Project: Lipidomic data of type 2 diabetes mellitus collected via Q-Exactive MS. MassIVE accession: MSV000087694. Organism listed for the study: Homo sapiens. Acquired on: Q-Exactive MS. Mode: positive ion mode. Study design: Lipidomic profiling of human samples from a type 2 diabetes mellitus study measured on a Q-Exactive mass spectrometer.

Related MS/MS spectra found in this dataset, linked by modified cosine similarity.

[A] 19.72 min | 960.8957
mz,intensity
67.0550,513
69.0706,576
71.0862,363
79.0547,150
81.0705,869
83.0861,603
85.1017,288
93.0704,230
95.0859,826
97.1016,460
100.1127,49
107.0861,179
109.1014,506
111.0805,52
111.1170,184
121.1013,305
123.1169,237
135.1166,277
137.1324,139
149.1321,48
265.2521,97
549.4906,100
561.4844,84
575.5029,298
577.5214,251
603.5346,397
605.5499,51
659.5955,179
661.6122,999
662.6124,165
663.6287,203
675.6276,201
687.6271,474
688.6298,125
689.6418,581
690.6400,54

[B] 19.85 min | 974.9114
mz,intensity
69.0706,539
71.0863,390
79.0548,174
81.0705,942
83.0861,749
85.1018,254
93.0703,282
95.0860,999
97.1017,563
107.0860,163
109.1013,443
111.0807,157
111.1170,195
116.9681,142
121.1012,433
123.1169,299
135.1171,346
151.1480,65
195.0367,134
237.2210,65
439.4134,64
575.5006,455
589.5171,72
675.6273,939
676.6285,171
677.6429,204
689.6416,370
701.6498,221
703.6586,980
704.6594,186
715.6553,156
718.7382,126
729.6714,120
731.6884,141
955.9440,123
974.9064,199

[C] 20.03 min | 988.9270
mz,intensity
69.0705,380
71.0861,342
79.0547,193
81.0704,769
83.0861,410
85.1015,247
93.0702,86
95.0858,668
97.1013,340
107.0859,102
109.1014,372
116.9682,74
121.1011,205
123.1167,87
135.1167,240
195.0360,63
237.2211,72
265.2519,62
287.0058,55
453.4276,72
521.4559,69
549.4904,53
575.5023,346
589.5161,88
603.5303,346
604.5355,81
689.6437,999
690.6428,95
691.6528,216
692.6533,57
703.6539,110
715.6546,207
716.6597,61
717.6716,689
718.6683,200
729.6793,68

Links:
B vs A: delta m/z 14.0157, +CH2
C vs A: delta m/z 28.0313, +C2H4

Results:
A: Level 3: TG 58:2 | C61H114O6 | [M+NH4]+.
B: [M+NH4]+ of TG 59:2, C62H116O6 (rule-based lipid annotation). Only the total of carbons and double bonds is known.
C: Ion formula probably C63H122NO6+.
